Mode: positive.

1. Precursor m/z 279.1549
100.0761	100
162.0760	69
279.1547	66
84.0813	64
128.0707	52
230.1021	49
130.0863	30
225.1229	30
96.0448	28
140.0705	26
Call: Ion C11H23N2O6+, likely [M+H]+ of C11H22N2O6; structure open. Confidence 0.97. RT = 0.2 min.
Peak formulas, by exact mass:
m/z 279.1547 precursor
m/z 230.1021 C10H16NO5+
m/z 225.1229 C11H17N2O3+
m/z 162.0760 C6H12NO4+
m/z 140.0705 C7H10NO2+
m/z 130.0863 C6H12NO2+
m/z 128.0707 C6H10NO2+
m/z 100.0761 C5H10NO+
m/z 96.0448 C5H6NO+
m/z 84.0813 C5H10N+
Possible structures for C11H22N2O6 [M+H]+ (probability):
13% NC(CCCCNCC(=O)C(O)C(O)CO)C(=O)O
87% none of these

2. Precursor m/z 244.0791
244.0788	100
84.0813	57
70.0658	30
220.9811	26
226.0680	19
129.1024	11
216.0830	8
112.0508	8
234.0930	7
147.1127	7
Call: Ion C8H15NNaO6+, likely [M+Na]+ of C8H15NO6; structure open. Class: Organooxygen compounds. Confidence 0.92. RT = 0.3 min.
Peak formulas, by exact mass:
m/z 244.0788 precursor
m/z 226.0680 C8H13NNaO5+
m/z 84.0813 C5H10N+
m/z 70.0658 C4H8N+
Possible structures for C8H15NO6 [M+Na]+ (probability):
23% CN(C=O)C1C(O)OC(CO)C(O)C1O
8% N-acetylglucosamine, CC(=O)NC1C(O)OC(CO)C(O)C1O
4% N-Acetyl-D-Mannosamine, CC(=O)NC(C=O)C(O)C(O)C(O)CO
65% none of these

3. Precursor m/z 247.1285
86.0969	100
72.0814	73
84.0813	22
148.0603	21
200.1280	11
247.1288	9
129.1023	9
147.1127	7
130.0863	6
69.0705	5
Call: Ion C10H19N2O5+, likely [M+H]+ of C10H18N2O5; structure open. Confidence 0.97. RT = 0.4 min.
Peak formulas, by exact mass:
m/z 247.1288 precursor
m/z 148.0603 C5H10NO4+
m/z 147.1127 C6H15N2O2+
m/z 130.0863 C6H12NO2+
m/z 129.1023 C6H13N2O+
m/z 86.0969 C5H12N+
m/z 84.0813 C5H10N+
m/z 72.0814 C4H10N+
m/z 69.0705 C5H9+
Possible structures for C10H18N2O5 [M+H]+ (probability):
30% Val-Glu, CC(C)C(N)C(=O)NC(CCC(=O)O)C(=O)O
4% gamma-glutamylvaline, CC(C)C(NC(=O)CCC(N)C(=O)O)C(=O)O
66% none of these

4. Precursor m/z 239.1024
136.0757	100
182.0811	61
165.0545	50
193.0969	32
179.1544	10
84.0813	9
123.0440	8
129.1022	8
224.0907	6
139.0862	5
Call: Tentative: Gly-Tyr (C11H14N2O4, [M+H]+), NCC(=O)NC(Cc1ccc(O)cc1)C(=O)O, or a close isomer. RT = 0.4 min.
Peak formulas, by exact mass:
m/z 193.0969 C10H13N2O2+
m/z 182.0811 C9H12NO3+
m/z 165.0545 C9H9O3+
m/z 136.0757 C8H10NO+
m/z 123.0440 C7H7O2+
m/z 84.0813 C5H10N+

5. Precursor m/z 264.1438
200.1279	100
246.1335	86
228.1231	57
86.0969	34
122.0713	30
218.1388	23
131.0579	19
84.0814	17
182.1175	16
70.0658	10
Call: Ion C11H22NO6+, likely [M+H]+ of C11H21NO6; structure open. Class: Carboxylic acids and derivatives. Confidence 0.95. RT = 0.4 min.
Peak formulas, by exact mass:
m/z 246.1335 C11H20NO5+
m/z 228.1231 C11H18NO4+
m/z 218.1388 C10H20NO4+
m/z 200.1279 C10H18NO3+
m/z 182.1175 C10H16NO2+
m/z 86.0969 C5H12N+
m/z 84.0814 C5H10N+
m/z 70.0658 C4H8N+
Possible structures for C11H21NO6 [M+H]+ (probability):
19% CC(C)CC(NCC(=O)C(O)C(O)CO)C(=O)O
6% CC(C)CC(NCC1(O)OCC(O)C1O)C(=O)O (in silico)
75% none of these

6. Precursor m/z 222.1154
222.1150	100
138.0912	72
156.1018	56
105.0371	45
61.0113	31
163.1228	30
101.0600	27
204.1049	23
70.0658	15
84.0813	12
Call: Ion C9H20NO3S+, likely [M+H]+ of C9H19NO3S; structure open. Confidence 0.96. RT = 0.4 min.
Peak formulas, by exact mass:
m/z 222.1150 precursor
m/z 204.1049 C9H18NO2S+
m/z 156.1018 C8H14NO2+
m/z 138.0912 C8H12NO+
m/z 105.0371 C4H9OS+
m/z 101.0600 C5H9O2+
m/z 84.0813 C5H10N+
m/z 70.0658 C4H8N+
m/z 61.0113 C2H5S+

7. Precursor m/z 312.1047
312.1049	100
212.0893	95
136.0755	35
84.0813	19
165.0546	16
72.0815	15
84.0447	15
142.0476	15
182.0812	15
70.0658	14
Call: Ion C12H19NNaO7+, likely [M+Na]+ of C12H19NO7; structure open. Confidence 0.92. RT = 0.5 min.
Peak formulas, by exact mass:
m/z 312.1049 precursor
m/z 212.0893 C8H15NNaO4+
m/z 182.0812 C9H12NO3+
m/z 165.0546 C9H9O3+
m/z 142.0476 C4H9NNaO3+
m/z 136.0755 C8H10NO+
m/z 84.0813 C5H10N+
m/z 84.0447 C4H6NO+
m/z 72.0815 C4H10N+
m/z 70.0658 C4H8N+
Possible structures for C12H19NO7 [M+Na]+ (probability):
15% O=C(O)CCCCCC(NC(=O)CCC(=O)O)C(=O)O (in silico)
85% none of these

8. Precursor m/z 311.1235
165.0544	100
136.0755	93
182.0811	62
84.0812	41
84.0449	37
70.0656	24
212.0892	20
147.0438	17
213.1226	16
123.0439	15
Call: Formula C14H18N2O6, ion [M+H]+. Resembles Glutamyltyrosine (C(CC(O)=NC(Cc1ccc(O)cc1)C(=O)O)C(N)C(=O)O) but not peak for peak; possibly an isomer. RT = 0.5 min.
Peak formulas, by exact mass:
m/z 182.0811 C9H12NO3+
m/z 165.0544 C9H9O3+
m/z 147.0438 C9H7O2+
m/z 136.0755 C8H10NO+
m/z 123.0439 C7H7O2+
m/z 84.0449 C4H6NO+

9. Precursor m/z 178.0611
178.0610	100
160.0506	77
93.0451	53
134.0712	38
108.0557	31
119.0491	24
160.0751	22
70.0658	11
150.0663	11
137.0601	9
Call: Ion formula C8H8N3O2+; adduct and structure open. Confidence 0.99. RT = 0.6 min.
Peak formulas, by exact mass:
m/z 178.0610 precursor
m/z 160.0506 C8H6N3O+
m/z 150.0663 C7H8N3O+
m/z 134.0712 C7H8N3+
m/z 108.0557 C5H6N3+
m/z 93.0451 C5H5N2+

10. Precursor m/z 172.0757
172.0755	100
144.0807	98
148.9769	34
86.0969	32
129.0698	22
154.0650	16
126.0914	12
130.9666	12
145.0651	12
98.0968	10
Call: Ion formula C11H10NO+; adduct and structure open. Confidence 0.98. RT = 0.7 min.
Peak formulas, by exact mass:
m/z 172.0755 precursor
m/z 154.0650 C11H8N+
m/z 145.0651 C10H9O+
m/z 144.0807 C10H10N+
m/z 129.0698 C10H9+

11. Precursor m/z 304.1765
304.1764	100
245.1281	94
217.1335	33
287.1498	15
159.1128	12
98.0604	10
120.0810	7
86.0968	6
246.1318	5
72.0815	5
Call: Ion formula C15H22N5O2+; adduct and structure open. Confidence 1.00. RT = 0.7 min.
Peak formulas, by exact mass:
m/z 304.1764 precursor
m/z 287.1498 C15H19N4O2+
m/z 245.1281 C14H17N2O2+
m/z 217.1335 C13H17N2O+
m/z 159.1128 C7H15N2O2+
m/z 120.0810 C8H10N+
m/z 98.0604 C5H8NO+
m/z 86.0968 C5H12N+
m/z 72.0815 C4H10N+

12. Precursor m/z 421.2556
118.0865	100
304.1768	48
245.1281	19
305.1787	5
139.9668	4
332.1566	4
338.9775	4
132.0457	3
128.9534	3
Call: Unknown. RT = 0.7 min

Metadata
Species: Rattus norvegicus
Instrument: Q Exactive
Preparation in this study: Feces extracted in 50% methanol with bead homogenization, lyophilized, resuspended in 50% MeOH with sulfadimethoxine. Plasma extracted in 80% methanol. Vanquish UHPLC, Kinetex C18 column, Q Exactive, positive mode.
Sleep: sleep deprivation
Extract: methanol-water methanol-water (1:1)
Treatment: control diet
Strain: Sprague Dawley
Material: feces
Latitude and longitude as deposited: 42.06 N, 87.67 W
Time: time point 3
Method: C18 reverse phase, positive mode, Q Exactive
Study: ONR Primary - Stool and Plasma
